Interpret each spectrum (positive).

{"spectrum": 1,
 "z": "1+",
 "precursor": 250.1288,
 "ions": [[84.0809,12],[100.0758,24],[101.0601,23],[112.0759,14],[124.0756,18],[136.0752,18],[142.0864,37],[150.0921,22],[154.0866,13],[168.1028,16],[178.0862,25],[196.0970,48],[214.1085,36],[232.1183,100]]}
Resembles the [M+H]+ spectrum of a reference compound (CC(CO)NC(C=O)C(O)C(O)C(O)CO, m/z 238.1285); the precursor differs by +C. That gives C10H19NO6 ([M+H]+). The formula is firmer than the structure. Retention 0.3 min.
Assigned peaks: m/z 232.1183 C10H18NO5+ loss of H2O; m/z 214.1085 C10H16NO4+ loss of 2 H2O; m/z 196.0970 C10H14NO3+ loss of 3 H2O; m/z 178.0862 C10H12NO2+ loss of H8O4; m/z 168.1028 C9H14NO2+ loss of CH6O4; m/z 154.0866 C8H12NO2+ loss of C2H8O4; m/z 150.0921 C9H12NO+; m/z 142.0864 C7H12NO2+; m/z 136.0752 C8H10NO+; m/z 124.0756 C7H10NO+; m/z 112.0759 C6H10NO+; m/z 100.0758 C5H10NO+; m/z 84.0809 C5H10N+

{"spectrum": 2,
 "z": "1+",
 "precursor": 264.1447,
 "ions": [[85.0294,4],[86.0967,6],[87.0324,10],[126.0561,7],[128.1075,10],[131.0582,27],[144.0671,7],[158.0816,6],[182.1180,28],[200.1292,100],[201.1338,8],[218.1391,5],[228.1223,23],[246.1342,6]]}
Likely formula C11H21NO6 ([M+H]+, ion C11H22NO6+). Likely class: Carboxylic acids and derivatives. Retention 0.4 min.
Ranked candidates for C11H21NO6 [M+H]+: CC(C)CC(NCC(=O)C(O)C(O)CO)C(=O)O: 19%; CC(C)CC(NCC1(O)OCC(O)C1O)C(=O)O (in silico): 16%; not listed: 65%
Assigned peaks: m/z 246.1342 C11H20NO5+ loss of H2O; m/z 218.1391 C10H20NO4+ loss of CH2O2; m/z 200.1292 C10H18NO3+ loss of CH2O2 + H2O; m/z 182.1180 C10H16NO2+ loss of CH6O4; m/z 158.0816 C7H12NO3+; m/z 128.1075 C7H14NO+; m/z 126.0561 C6H8NO2+; m/z 86.0967 C5H12N+

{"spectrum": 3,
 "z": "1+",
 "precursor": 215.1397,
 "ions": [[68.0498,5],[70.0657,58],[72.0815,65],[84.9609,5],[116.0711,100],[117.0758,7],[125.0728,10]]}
[M+H]+, C10H18N2O3, C1CC(C(=O)O)N(C(=O)C(N)C(C)C)C1, Valylproline [level 2]. Belongs to Carboxylic acids and derivatives. Retention 0.4 min.
Assigned peaks: m/z 116.0711 C5H10NO2+ (*N1CCCC1C(=O)O); m/z 72.0815 C4H10N+ valine immonium; m/z 70.0657 C4H8N+ pyrrolinium (proline/pyrrolidine immonium)

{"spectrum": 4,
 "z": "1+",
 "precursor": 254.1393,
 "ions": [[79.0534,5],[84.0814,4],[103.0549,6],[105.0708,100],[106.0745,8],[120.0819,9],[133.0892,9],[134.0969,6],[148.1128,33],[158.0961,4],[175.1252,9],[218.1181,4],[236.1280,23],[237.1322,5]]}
Likely formula C13H19NO4 ([M+H]+, ion C13H20NO4+). Retention 1.2 min.
Assigned peaks: m/z 236.1280 C13H18NO3+ loss of H2O; m/z 218.1181 C13H16NO2+ loss of 2 H2O; m/z 158.0961 C11H12N+ loss of C2H8O4; m/z 148.1128 C10H14N+; m/z 134.0969 C9H12N+; m/z 120.0819 C8H10N+; m/z 105.0708 C8H9+; m/z 103.0549 C8H7+

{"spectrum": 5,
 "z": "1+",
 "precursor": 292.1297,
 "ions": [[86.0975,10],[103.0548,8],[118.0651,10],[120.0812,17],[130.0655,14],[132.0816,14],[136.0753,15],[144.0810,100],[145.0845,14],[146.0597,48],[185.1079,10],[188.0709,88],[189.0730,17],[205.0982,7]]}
Likely formula C14H17N3O4 ([M+H]+, ion C14H18N3O4+). Likely class: Carboxylic acids and derivatives. Retention 2.0 min.
Ranked candidates for C14H17N3O4 [M+H]+: NC(CO)C(=O)NC(Cc1c[nH]c2ccccc12)C(=O)O: 54%; not listed: 46%
Assigned peaks: m/z 205.0982 C11H13N2O2+ loss of C3H5NO2; m/z 188.0709 C11H10NO2+; m/z 185.1079 C12H13N2+; m/z 146.0597 C9H8NO+; m/z 144.0810 C10H10N+; m/z 136.0753 C8H10NO+; m/z 132.0816 C9H10N+; m/z 130.0655 C9H8N+; m/z 120.0812 C8H10N+; m/z 118.0651 C8H8N+; m/z 103.0548 C8H7+; m/z 86.0975 C5H12N+

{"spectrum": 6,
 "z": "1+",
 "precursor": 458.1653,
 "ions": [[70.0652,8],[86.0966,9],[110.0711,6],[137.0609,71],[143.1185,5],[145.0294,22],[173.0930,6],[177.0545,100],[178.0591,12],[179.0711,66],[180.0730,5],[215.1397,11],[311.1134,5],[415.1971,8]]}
The ion is C20H28NO11+. Retention 2.8 min.
Assigned peaks: m/z 311.1134 C15H19O7+; m/z 179.0711 C10H11O3+; m/z 177.0545 C10H9O3+; m/z 145.0294 C9H5O2+; m/z 137.0609 C8H9O2+

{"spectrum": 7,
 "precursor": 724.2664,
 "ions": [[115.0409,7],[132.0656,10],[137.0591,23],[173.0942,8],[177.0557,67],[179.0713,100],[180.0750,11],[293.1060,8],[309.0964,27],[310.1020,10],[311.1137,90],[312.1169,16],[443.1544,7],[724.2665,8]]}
No annotation. Retention 2.9 min.

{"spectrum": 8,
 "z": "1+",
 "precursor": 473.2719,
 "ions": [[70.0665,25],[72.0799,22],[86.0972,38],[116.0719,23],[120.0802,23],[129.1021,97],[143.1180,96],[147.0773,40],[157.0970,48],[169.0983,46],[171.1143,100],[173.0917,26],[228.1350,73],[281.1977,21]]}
Likely formula C20H36N6O7 ([M+H]+, ion C20H37N6O7+). Likely class: Polypeptides. Retention 2.9 min.
Ranked candidates for C20H36N6O7 [M+H]+: CC(C)CC(NC(=O)CN)C(=O)NCC(=O)NC(C(=O)NCC(=O)NC(C)C(=O)O)C(C)C (in silico): 11%; not listed: 89%
Assigned peaks: m/z 228.1350 C10H18N3O3+; m/z 173.0917 C7H13N2O3+; m/z 171.1143 C8H15N2O2+; m/z 169.0983 C8H13N2O2+; m/z 157.0970 C7H13N2O2+; m/z 147.0773 C5H11N2O3+; m/z 143.1180 C7H15N2O+; m/z 129.1021 C6H13N2O+; m/z 120.0802 C8H10N+; m/z 116.0719 C5H10NO2+; m/z 86.0972 C5H12N+

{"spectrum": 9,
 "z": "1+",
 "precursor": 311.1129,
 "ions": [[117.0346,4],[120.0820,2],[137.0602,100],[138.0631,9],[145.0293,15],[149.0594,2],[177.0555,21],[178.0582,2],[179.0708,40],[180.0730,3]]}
The ion is C15H19O7+. Retention 3.0 min.
Assigned peaks: m/z 179.0708 C10H11O3+; m/z 177.0555 C10H9O3+; m/z 145.0293 C9H5O2+; m/z 137.0602 C8H9O2+; m/z 117.0346 C8H5O+

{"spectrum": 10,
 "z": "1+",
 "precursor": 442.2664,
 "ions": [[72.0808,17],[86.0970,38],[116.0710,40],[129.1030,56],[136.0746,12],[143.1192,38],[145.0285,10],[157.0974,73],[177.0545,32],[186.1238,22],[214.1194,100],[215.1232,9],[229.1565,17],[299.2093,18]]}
Likely formula C20H35N5O6 ([M+H]+, ion C20H36N5O6+). Likely class: Polypeptides. Retention 3.2 min.
Assigned peaks: m/z 299.2093 C14H27N4O3+; m/z 229.1565 C11H21N2O3+; m/z 214.1194 C9H16N3O3+; m/z 186.1238 C8H16N3O2+; m/z 177.0545 C10H9O3+; m/z 157.0974 C7H13N2O2+; m/z 145.0285 C9H5O2+; m/z 143.1192 C7H15N2O+; m/z 136.0746 C6H8N4+•; m/z 129.1030 C6H13N2O+; m/z 116.0710 C5H10NO2+; m/z 86.0970 C5H12N+; m/z 72.0808 C4H10N+

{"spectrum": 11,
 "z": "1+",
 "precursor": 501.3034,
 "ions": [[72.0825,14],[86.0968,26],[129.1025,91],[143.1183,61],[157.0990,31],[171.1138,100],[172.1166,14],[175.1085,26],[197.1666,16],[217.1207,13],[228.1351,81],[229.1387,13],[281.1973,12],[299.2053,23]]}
Likely formula C22H40N6O7 ([M+H]+, ion C22H41N6O7+). Likely class: Polypeptides. Retention 3.3 min.
Assigned peaks: m/z 299.2053 C9H27N6O5+; m/z 228.1351 C10H18N3O3+; m/z 217.1207 C10H13N6+; m/z 175.1085 C7H15N2O3+; m/z 171.1138 C8H15N2O2+; m/z 143.1183 C7H15N2O+; m/z 129.1025 C6H13N2O+; m/z 86.0968 C5H12N+

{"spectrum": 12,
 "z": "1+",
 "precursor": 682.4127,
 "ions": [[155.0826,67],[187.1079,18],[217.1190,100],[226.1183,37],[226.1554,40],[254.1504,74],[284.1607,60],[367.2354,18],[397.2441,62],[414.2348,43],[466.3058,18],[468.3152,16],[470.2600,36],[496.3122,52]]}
Likely formula C32H55N7O9 ([M+H]+, ion C32H56N7O9+). Retention 3.4 min.
Assigned peaks: m/z 470.2600 C16H36N7O9+; m/z 468.3152 C18H42N7O7+; m/z 414.2348 C18H32N5O6+; m/z 284.1607 C13H22N3O4+; m/z 254.1504 C12H20N3O3+; m/z 226.1554 C11H20N3O2+; m/z 217.1190 C9H17N2O4+; m/z 187.1079 C8H15N2O3+; m/z 155.0826 C7H11N2O2+

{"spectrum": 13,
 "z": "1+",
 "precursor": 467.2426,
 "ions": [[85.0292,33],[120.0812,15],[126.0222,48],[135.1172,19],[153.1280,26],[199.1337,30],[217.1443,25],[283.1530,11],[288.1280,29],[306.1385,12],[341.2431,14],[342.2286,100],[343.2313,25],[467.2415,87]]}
Likely formula C20H38N2O8S ([M+H]+, ion C20H39N2O8S+). Retention 3.4 min.
Ranked candidates for C20H38N2O8S [M+H]+: C[N+](C)(C)CC(CC(=O)[O-])OC(=O)CCCCCCCCCC(=O)NCCS(=O)(=O)O (in silico): 23%; not listed: 77%
Assigned peaks: m/z 467.2415 C20H39N2O8S+ precursor; m/z 342.2286 C18H32NO5+; m/z 341.2431 C18H33N2O4+; m/z 306.1385 C13H24NO5S+; m/z 288.1280 C13H22NO4S+; m/z 217.1443 C11H21O4+; m/z 199.1337 C11H19O3+; m/z 153.1280 C10H17O+; m/z 135.1172 C10H15+; m/z 126.0222 C2H8NO3S+; m/z 120.0812 C8H10N+; m/z 85.0292 C4H5O2+

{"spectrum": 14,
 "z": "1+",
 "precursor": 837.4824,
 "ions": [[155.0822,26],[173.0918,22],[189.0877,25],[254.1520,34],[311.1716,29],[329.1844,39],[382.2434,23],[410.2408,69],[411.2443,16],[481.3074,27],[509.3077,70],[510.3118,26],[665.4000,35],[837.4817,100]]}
Likely formula C38H64N10O11 ([M+H]+, ion C38H65N10O11+). Likely class: Polypeptides. Retention 3.4 min.
Ranked candidates for C38H64N10O11 [M+H]+: CC(C)C(N)C(=O)N1CCCC1C(=O)NCC(=O)NC(C(=O)NCC(=O)NC(C(=O)N1CCCC1C(=O)NCC(=O)NC(C(=O)NCC(=O)O)C(C)C)C(C)C)C(C)C: 46%; not listed: 54%
Assigned peaks: m/z 837.4817 C38H65N10O11+ precursor; m/z 189.0877 C7H13N2O4+; m/z 173.0918 C7H13N2O3+; m/z 155.0822 C7H11N2O2+

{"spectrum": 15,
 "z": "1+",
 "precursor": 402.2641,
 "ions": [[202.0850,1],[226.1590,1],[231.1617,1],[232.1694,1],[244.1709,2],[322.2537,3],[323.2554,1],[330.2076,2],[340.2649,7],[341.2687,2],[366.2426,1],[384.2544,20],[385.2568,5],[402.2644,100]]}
Likely formula C24H35NO4 ([M+H]+, ion C24H36NO4+). Retention 3.6 min.
Assigned peaks: m/z 402.2644 C24H36NO4+ precursor; m/z 384.2544 C24H34NO3+ loss of H2O; m/z 340.2649 C23H34NO+ loss of CH2O3; m/z 330.2076 C20H28NO3+ loss of C4H8O; m/z 322.2537 C23H32N+ loss of CH4O4; m/z 244.1709 C16H22NO+; m/z 226.1590 C16H20N+

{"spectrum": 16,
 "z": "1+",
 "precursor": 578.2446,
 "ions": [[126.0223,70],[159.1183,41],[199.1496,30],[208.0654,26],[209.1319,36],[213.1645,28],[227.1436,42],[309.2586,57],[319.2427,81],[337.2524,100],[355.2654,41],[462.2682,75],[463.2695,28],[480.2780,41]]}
The ion is C26H44NO9S2+. Likely class: Steroids and steroid derivatives. Retention 4.1 min.
Assigned peaks: m/z 480.2780 C26H42NO5S+ loss of H2O4S; m/z 355.2654 C24H35O2+; m/z 337.2524 C24H33O+; m/z 319.2427 C24H31+; m/z 309.2586 C23H33+; m/z 227.1436 C16H19O+; m/z 213.1645 C16H21+; m/z 208.0654 C7H14NO4S+; m/z 199.1496 C15H19+; m/z 159.1183 C12H15+; m/z 126.0223 C2H8NO3S+

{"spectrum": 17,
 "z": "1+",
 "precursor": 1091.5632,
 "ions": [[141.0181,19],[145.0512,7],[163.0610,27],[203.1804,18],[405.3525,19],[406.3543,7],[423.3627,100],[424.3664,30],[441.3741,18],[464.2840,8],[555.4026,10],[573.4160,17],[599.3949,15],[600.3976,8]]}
Likely formula C53H86O23 ([M+H]+, ion C53H87O23+). Retention 4.5 min.
Ranked candidates for C53H86O23 [M+H]+: CC1(C)CC(OC2OCC(O)C(O)C2O)C2(C)CCC3(C)C(=CCC4C5(C)CCC(OC6OC(C(=O)O)C(O)C(O)C6OC6OC(CO)C(O)C(O)C6OC6OC(CO)C(O)C(O)C6O)C(C)(CO)C5CCC43C)C2C1 (in silico): 9%; CC1(C)CC2C3=CCC4C5(C)CCC(OC6OC(C(=O)O)C(O)C(O)C6OC6OC(CO)C(O)C(O)C6OC6OC(CO)C(O)C(O)C6O)C(C)(CO)C5CCC4(C)C3(C)CCC2(C)CC1OC1OCC(O)C(O)C1O: 8%; not listed: 83%
Assigned peaks: m/z 441.3741 C30H49O2+; m/z 423.3627 C30H47O+; m/z 405.3525 C30H45+; m/z 203.1804 C15H23+; m/z 163.0610 C6H11O5+; m/z 141.0181 C6H5O4+

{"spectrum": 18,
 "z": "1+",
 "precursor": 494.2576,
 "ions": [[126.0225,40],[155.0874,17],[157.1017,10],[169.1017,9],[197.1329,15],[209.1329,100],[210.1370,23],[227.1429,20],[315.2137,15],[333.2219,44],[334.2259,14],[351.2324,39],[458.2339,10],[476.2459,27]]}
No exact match. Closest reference: taurohyocholic acid, CC(CCC(=O)NCCS(=O)(=O)O)C1CCC2C3C(O)C(O)C4CC(O)CCC4(C)C3CCC12C ([M+H-H2O]+ 498.2884), shifted by -4.0313 (-H4). That gives C26H40NO6S+. Treat the relationship as a lead only. Retention 4.5 min.
Assigned peaks: m/z 476.2459 C26H38NO5S+ loss of H2O; m/z 351.2324 C24H31O2+; m/z 333.2219 C24H29O+; m/z 315.2137 C21H31S+; m/z 227.1429 C16H19O+; m/z 209.1329 C16H17+; m/z 197.1329 C15H17+; m/z 169.1017 C13H13+; m/z 157.1017 C12H13+; m/z 126.0225 C2H8NO3S+

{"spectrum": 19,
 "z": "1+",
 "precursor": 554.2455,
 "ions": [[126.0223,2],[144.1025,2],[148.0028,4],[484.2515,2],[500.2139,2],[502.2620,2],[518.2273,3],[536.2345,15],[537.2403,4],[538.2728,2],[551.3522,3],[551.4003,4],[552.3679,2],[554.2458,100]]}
Best formula C28H33ClFN7O2 as [M+H]+; not identified further. Retention 4.6 min.
Assigned peaks: m/z 554.2458 C28H34ClFN7O2+ precursor; m/z 536.2345 C28H32ClFN7O+ loss of H2O; m/z 518.2273 C28H30ClFN7+ loss of 2 H2O; m/z 500.2139 C25H30ClFN6O2+•; m/z 484.2515 C26H34ClFN6+•; m/z 144.1025 C7H14NO2+

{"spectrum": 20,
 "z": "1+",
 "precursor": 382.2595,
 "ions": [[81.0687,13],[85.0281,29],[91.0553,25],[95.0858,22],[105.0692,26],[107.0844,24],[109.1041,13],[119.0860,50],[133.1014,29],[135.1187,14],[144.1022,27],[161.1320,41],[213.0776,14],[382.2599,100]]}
[M+H]+ of CAR 14:3;O, C21H35NO5 (rule-based lipid annotation). Retention 4.8 min.
Assigned peaks: m/z 382.2599 C21H36NO5+ precursor; m/z 144.1022 C7H14NO2+; m/z 133.1014 C10H13+; m/z 119.0860 C9H11+; m/z 95.0858 C7H11+; m/z 91.0553 C7H7+; m/z 85.0281 C4H5O2+

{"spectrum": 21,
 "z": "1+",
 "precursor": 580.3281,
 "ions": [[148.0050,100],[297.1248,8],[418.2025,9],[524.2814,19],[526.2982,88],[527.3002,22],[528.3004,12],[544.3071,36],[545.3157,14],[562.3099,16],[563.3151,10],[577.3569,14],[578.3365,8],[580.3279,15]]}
Likely formula C29H51NO7S ([M+Na]+, ion C29H51NNaO7S+). Likely class: Steroids and steroid derivatives. Retention 5.2 min.
Ranked candidates for C29H51NO7S [M+Na]+: CC(CCCC(C)C1CCC2C3C(O)CC4CC(O)CCC4(C)C3CC(O)C12C)C(=O)NCCS(=O)(=O)O: 30%; not listed: 70%
Assigned peaks: m/z 580.3279 C29H51NNaO7S+ precursor; m/z 418.2025 C21H33NNaO4S+; m/z 148.0050 C2H7NNaO3S+

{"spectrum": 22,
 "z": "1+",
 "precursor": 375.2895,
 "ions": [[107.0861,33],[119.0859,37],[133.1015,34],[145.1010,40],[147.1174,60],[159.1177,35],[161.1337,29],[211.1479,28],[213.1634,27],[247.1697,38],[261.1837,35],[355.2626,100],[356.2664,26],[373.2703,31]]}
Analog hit: cholic acid | CC(CCC(=O)O)C1CCC2C3C(O)CC4CC(O)CCC4(C)C3CC(O)C12C | [M+H]+ | delta -34.0055 | -H2O2. Formula C24H38O3, [M+H]+. Reads as H2O2 fewer. The formula is firmer than the structure. Retention 5.3 min.
Assigned peaks: m/z 247.1697 C16H23O2+; m/z 213.1634 C16H21+; m/z 161.1337 C12H17+; m/z 159.1177 C12H15+; m/z 147.1174 C11H15+; m/z 145.1010 C11H13+; m/z 133.1015 C10H13+; m/z 119.0859 C9H11+; m/z 107.0861 C8H11+

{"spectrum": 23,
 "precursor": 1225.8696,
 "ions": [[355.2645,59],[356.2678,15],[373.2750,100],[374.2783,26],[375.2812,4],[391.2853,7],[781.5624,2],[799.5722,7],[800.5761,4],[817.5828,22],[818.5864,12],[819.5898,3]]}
No annotation. Retention 5.3 min.

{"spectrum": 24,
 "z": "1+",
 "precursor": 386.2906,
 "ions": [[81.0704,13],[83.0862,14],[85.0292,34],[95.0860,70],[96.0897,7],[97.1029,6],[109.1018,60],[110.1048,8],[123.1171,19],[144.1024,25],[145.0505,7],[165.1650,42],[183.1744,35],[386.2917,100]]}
[M+H]+ of CAR 14:1;O, C21H39NO5 (rule-based lipid annotation). Retention 5.4 min.
Assigned peaks: m/z 386.2917 C21H40NO5+ precursor; m/z 183.1744 C12H23O+; m/z 165.1650 C12H21+; m/z 145.0505 C6H9O4+; m/z 144.1024 C7H14NO2+; m/z 123.1171 C9H15+; m/z 109.1018 C8H13+; m/z 95.0860 C7H11+; m/z 85.0292 C4H5O2+; m/z 83.0862 C6H11+; m/z 81.0704 C6H9+

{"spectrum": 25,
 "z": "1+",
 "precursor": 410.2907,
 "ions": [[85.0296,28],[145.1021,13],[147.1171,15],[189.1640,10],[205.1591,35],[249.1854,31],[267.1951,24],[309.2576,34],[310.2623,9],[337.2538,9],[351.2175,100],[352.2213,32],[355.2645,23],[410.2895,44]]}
The ion is C23H40NO5+. Likely class: Fatty Acyls. Retention 5.7 min.
Assigned peaks: m/z 410.2895 C23H40NO5+ precursor; m/z 351.2175 C20H31O5+ loss of C3H9N; m/z 267.1951 C16H27O3+; m/z 249.1854 C16H25O2+; m/z 205.1591 C14H21O+; m/z 189.1640 C14H21+; m/z 147.1171 C11H15+; m/z 145.1021 C11H13+; m/z 85.0296 C4H5O2+

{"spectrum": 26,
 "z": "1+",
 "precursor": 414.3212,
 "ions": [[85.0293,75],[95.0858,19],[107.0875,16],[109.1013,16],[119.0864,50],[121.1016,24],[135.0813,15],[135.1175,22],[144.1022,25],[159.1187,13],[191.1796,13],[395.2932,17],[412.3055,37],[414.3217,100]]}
Fragments are those of a acylcarnitine. Mass fits CAR 16:1;O, C23H43NO5, as [M+H]+. Retention 5.9 min.
Assigned peaks: m/z 414.3217 C23H44NO5+ precursor; m/z 191.1796 C14H23+; m/z 144.1022 C7H14NO2+; m/z 135.1175 C10H15+; m/z 135.0813 C9H11O+; m/z 121.1016 C9H13+; m/z 119.0864 C9H11+; m/z 109.1013 C8H13+; m/z 95.0858 C7H11+; m/z 85.0293 C4H5O2+

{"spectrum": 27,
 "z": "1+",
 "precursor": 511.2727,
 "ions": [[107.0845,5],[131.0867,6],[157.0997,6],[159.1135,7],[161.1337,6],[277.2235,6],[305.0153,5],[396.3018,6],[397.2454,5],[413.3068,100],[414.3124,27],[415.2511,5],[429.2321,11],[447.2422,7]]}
The ion is C27H43O7S+. Likely class: Steroids and steroid derivatives. Retention 5.9 min.
Assigned peaks: m/z 447.2422 C22H39O7S+ loss of C5H4; m/z 429.2321 C22H37O6S+ loss of C5H6O; m/z 413.3068 C27H41O3+ loss of H2O4S; m/z 161.1337 C12H17+; m/z 131.0867 C10H11+

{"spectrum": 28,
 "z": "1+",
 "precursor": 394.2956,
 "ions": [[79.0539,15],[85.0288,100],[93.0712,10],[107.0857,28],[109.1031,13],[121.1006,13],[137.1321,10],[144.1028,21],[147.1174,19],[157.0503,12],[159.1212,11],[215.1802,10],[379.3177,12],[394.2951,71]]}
The ion is C23H40NO4+. Retention 5.9 min.
Assigned peaks: m/z 394.2951 C23H40NO4+ precursor; m/z 215.1802 C16H23+; m/z 157.0503 C7H9O4+; m/z 147.1174 C11H15+; m/z 144.1028 C7H14NO2+; m/z 137.1321 C10H17+; m/z 121.1006 C9H13+; m/z 107.0857 C8H11+; m/z 85.0288 C4H5O2+; m/z 79.0539 C6H7+

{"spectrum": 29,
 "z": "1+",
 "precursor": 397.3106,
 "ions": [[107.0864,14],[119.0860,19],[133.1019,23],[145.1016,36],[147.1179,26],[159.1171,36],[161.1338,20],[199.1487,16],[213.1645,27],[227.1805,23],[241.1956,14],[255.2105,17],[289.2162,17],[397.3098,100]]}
The ion is C27H41O2+. Likely class: Steroids and steroid derivatives. Retention 6.2 min.
Assigned peaks: m/z 397.3098 C27H41O2+ precursor; m/z 289.2162 C19H29O2+; m/z 255.2105 C19H27+; m/z 241.1956 C18H25+; m/z 227.1805 C17H23+; m/z 213.1645 C16H21+; m/z 199.1487 C15H19+; m/z 161.1338 C12H17+; m/z 159.1171 C12H15+; m/z 147.1179 C11H15+; m/z 145.1016 C11H13+; m/z 133.1019 C10H13+; m/z 119.0860 C9H11+; m/z 107.0864 C8H11+

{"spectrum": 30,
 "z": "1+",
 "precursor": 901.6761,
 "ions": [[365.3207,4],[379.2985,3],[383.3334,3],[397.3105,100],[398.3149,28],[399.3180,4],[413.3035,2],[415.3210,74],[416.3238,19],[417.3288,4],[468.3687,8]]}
The ion is C54H93O10+. Likely class: Steroids and steroid derivatives. Retention 6.2 min.
Ranked candidates for C27H46O5 [2M+H]+: trihydroxycholestanoic acid, CC(CCCC(C)C1CCC2C3C(O)CC4CC(O)CCC4(C)C3CC(O)C12C)C(=O)O: 30%; CCC1C(O)C2C(CC(O)C3(C)C(C(C)CC(C)C(=O)O)CCC23)C2(C)CCC(O)CC12: 6%; CC(CCCC(C)C1CC(O)C2C3C(O)CC4CC(O)CCC4(C)C3CCC12C)C(=O)O: 4%; not listed: 60%
Assigned peaks: m/z 415.3210 C27H43O3+; m/z 397.3105 C27H41O2+

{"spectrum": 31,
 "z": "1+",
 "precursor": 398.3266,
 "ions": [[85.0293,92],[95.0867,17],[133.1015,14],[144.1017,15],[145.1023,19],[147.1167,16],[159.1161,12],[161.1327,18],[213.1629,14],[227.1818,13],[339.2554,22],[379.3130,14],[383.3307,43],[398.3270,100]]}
Level 3: CAR 16:1 | C23H43NO4 | [M+H]+. Retention 6.4 min.
Assigned peaks: m/z 398.3270 C23H44NO4+ precursor; m/z 339.2554 C20H35O4+ loss of C3H9N; m/z 161.1327 C12H17+; m/z 147.1167 C11H15+; m/z 145.1023 C11H13+; m/z 144.1017 C7H14NO2+; m/z 133.1015 C10H13+; m/z 95.0867 C7H11+; m/z 85.0293 C4H5O2+

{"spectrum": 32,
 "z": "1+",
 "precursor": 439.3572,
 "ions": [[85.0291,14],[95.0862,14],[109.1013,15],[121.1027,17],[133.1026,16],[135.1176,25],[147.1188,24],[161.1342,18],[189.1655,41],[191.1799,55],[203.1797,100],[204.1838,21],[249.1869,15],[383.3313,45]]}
The ion is C30H47O2+. Likely class: Prenol lipids. Retention 6.4 min.
Assigned peaks: m/z 383.3313 C27H43O+ loss of C3H4O; m/z 249.1869 C16H25O2+; m/z 203.1797 C15H23+; m/z 191.1799 C14H23+; m/z 135.1176 C10H15+; m/z 109.1013 C8H13+; m/z 95.0862 C7H11+; m/z 85.0291 C4H5O2+

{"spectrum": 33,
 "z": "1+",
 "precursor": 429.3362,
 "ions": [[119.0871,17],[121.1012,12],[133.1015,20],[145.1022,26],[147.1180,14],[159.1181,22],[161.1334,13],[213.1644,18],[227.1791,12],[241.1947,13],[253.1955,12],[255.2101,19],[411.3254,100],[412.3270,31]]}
The ion is C28H45O3+. Retention 6.5 min.
Assigned peaks: m/z 411.3254 C28H43O2+ loss of H2O; m/z 253.1955 C19H25+; m/z 241.1947 C18H25+; m/z 227.1791 C17H23+; m/z 213.1644 C16H21+; m/z 161.1334 C12H17+; m/z 159.1181 C12H15+; m/z 147.1180 C11H15+; m/z 145.1022 C11H13+; m/z 133.1015 C10H13+; m/z 121.1012 C9H13+

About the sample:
Organism or sample type: Acinonyx jubatus
Instrument: maXis
Study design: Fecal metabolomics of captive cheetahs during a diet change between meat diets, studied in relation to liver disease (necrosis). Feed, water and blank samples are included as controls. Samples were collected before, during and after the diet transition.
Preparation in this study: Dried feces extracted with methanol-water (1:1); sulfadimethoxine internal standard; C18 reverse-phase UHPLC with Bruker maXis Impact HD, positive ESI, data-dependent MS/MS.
Sample metadata: time: DAY 18; method: C18 positive ESI maXis; health: healthy; material: feces
Title: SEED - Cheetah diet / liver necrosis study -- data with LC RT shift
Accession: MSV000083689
